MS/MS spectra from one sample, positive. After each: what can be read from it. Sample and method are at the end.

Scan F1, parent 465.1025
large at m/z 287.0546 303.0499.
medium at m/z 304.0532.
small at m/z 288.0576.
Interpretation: The ion is C21H21O12+. Likely class: Flavonoids. Confidence 1.00. It comes off at 3.7 min.
Peak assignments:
  303.0499 C15H11O7+
  287.0546 C15H11O6+

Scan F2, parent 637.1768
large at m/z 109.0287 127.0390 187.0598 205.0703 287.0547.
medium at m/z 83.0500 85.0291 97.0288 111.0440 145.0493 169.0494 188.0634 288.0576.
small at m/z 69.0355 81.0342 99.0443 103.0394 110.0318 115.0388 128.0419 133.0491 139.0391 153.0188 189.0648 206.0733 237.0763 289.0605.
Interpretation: The ion is C29H33O16+. Likely class: Flavonoids. Confidence 0.98. It comes off at 4.2 min.
Peak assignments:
  287.0547 C15H11O6+
  205.0703 C8H13O6+
  187.0598 C8H11O5+
  169.0494 C8H9O4+
  145.0493 C6H9O4+
  127.0390 C6H7O3+
  111.0440 C6H7O2+
  109.0287 C6H5O2+
  99.0443 C5H7O2+
  97.0288 C5H5O2+
  85.0291 C4H5O2+
  83.0500 C5H7O+
  81.0342 C5H5O+

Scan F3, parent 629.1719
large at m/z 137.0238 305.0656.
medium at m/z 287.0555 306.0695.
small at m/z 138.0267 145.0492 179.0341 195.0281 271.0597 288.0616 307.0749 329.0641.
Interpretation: The ion is C27H33O17+. Likely class: Flavonoids. Confidence 1.00. It comes off at 2.6 min.
Peak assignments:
  305.0656 C15H13O7+
  287.0555 C15H11O6+
  179.0341 C9H7O4+
  137.0238 C7H5O3+

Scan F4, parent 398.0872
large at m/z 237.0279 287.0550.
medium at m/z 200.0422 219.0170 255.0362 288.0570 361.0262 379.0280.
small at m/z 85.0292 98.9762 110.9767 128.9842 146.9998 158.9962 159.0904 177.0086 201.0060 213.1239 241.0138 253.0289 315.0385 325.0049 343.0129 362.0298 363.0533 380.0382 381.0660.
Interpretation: No confident match or formula. It comes off at 3.3 min.

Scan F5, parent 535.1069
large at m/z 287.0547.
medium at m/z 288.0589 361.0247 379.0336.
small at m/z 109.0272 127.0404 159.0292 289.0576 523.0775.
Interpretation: C24H22O14, seen as [M+H]+. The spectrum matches Luteolin 7-O-(6''-malonylglucoside), O=C(O)CC(=O)OCC1OC(Oc2cc(O)c3c(=O)cc(-c4ccc(O)c(O)c4)oc3c2)C(O)C(O)C1O (MSI level 2). Isomers are not excluded. Class: Phenylpropanoids and polyketides / Flavonoids. It comes off at 3.8 min.
Peak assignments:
  287.0547 C15H11O6+
  159.0292 C6H7O5+

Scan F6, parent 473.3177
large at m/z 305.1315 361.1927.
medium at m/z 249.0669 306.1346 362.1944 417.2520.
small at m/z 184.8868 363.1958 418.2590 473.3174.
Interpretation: C29H46O3P+; most likely C29H45O3P as [M+H]+. No structure assigned. Likely class: Benzene and substituted derivatives. Confidence 0.94. It comes off at 9.4 min.
Peak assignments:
  473.3174 C29H46O3P+ (precursor)
  361.1927 C21H30O3P+
  249.0669 C13H14O3P+
Structure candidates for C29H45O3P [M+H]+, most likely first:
  25% CC(C)(C)c1ccc(OP(C)(=O)Oc2ccc(C(C)(C)C)cc2C(C)(C)C)c(C(C)(C)C)c1
  14% bis(2,4-ditert-butylphenyl) methyl phosphite, COP(Oc1ccc(C(C)(C)C)cc1C(C)(C)C)Oc1ccc(C(C)(C)C)cc1C(C)(C)C
  11% Cc1cc(C(C)(C)C)c(OP(O)Oc2ccc(C(C)(C)C)cc2C(C)(C)C)c(C(C)(C)C)c1
  50% something else

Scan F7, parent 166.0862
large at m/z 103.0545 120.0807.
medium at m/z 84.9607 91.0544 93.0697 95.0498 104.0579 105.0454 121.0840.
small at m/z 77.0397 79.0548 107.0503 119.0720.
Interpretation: Neutral formula C9H11NO2 ([M+H]+); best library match Phenylalanine, SMILES NC(Cc1ccccc1)C(=O)O. It comes off at 0.8 min.
Peak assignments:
  120.0807 C8H10N+ phenylalanine immonium
  103.0545 C8H7+ (CH5NO2 lost)
  95.0498 C6H7O+ (C3H5NO lost)
  93.0697 C7H9+ from *Cc1ccccc1
  91.0544 C7H7+ benzyl/tropylium
  79.0548 C6H7+ from *c1ccccc1

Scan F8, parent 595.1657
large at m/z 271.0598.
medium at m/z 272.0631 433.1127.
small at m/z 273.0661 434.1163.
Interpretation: The ion is C27H31O15+. Likely class: Flavonoids. Confidence 1.00. It comes off at 2.6 min.
Peak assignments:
  433.1127 C21H21O10+
  271.0598 C15H11O5+
Structure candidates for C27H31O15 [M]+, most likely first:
  10% Pelargonidin-3,5-di-beta-D-glucoside, OCC1OC(Oc2cc3c(OC4OC(CO)C(O)C(O)C4O)cc(O)cc3[o+]c2-c2ccc(O)cc2)C(O)C(O)C1O
  90% something else

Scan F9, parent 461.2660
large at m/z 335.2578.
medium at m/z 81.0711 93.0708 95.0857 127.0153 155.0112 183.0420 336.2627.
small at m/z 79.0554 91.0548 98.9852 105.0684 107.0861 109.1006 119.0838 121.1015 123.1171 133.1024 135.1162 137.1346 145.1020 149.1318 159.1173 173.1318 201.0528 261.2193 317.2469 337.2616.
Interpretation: C23H42O7P+; most likely C23H41O7P as [M+H]+. No structure assigned. Likely class: Glycerophospholipids. Confidence 0.99. It comes off at 6.8 min.
Peak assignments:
  335.2578 C21H35O3+
  201.0528 C5H14O6P+
  183.0420 C5H12O5P+
  155.0112 C3H8O5P+
  149.1318 C11H17+
  135.1162 C10H15+
  127.0153 C2H8O4P+
  121.1015 C9H13+
  109.1006 C8H13+
  107.0861 C8H11+
  98.9852 H4O4P+
  95.0857 C7H11+
  93.0708 C7H9+
Structure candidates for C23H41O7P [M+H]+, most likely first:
  44% CCC=CCC=CCC=CCCCCCCCC(=O)OCC(O)COP(=O)(O)OCC
  4% CCC=CCC=CCC=CCCCCCCCC(=O)OC(CO)COP(=O)(O)OCC (in silico)
  52% something else

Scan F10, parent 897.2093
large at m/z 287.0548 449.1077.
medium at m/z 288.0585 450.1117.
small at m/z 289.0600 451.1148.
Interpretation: The ion is C42H41O22+. Likely class: Flavonoids. Confidence 0.94. It comes off at 3.8 min.
Peak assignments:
  449.1077 C21H21O11+
  287.0548 C15H11O6+

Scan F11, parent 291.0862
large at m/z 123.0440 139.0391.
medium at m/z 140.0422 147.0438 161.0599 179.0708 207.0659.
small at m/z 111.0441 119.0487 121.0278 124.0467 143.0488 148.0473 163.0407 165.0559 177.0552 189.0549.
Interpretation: Neutral formula C15H14O6 ([M+H]+); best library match epicatechin, SMILES Oc1cc(O)c2c(c1)OC(c1ccc(O)c(O)c1)C(O)C2. The spectrum does not separate it from 3`,4,4`,5,7-Pentahydroxyflavan (Oc1cc(O)c2c(c1)OC(c1ccc(O)c(O)c1)CC2O). Class: Phenylpropanoids and polyketides > Flavonoids. It comes off at 2.7 min.
Peak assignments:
  207.0659 C11H11O4+ (C4H4O2 lost)
  189.0549 C11H9O3+
  179.0708 C10H11O3+
  177.0552 C10H9O3+
  161.0599 C10H9O2+
  147.0438 C9H7O2+
  143.0488 C10H7O+
  139.0391 C7H7O3+
  123.0440 C7H7O2+
  119.0487 C8H7O+
  111.0441 C6H7O2+

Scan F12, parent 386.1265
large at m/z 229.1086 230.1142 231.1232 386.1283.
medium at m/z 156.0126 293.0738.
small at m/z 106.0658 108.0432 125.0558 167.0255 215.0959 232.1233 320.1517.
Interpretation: C18H20N5O3S+; most likely C18H19N5O3S as [M+H]+. No structure assigned. Likely class: Benzene and substituted derivatives. Confidence 0.99. It comes off at 5.5 min.
Peak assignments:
  386.1283 C18H20N5O3S+ (precursor)
  320.1517 C18H18N5O+ (H2O2S lost)
  293.0738 C17H13N2OS+ (CH7N3O2 lost)
  231.1232 C12H15N4O+
  229.1086 C12H13N4O+
  215.0959 C8H15N4OS+
  106.0658 C7H8N+
Structure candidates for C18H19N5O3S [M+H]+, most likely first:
  11% Nc1ccc(S(=O)(=O)Nc2nc3ccccc3nc2N2CCOCC2)cc1
  89% something else

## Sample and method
Source given for the study: food metagenome
Mass spectrometer: maXis
Preparation in this study: Foods extracted in ethanol; C18 reversed-phase UHPLC on a Bruker maXis Impact, positive polarity LC-MS/MS.
Run details: material: food; extract: ethanol; dose: 10x dilution; method: C18 RP-UHPLC, positive mode, maXis Impact
Title: FOOD Project - Plate 1
Tags: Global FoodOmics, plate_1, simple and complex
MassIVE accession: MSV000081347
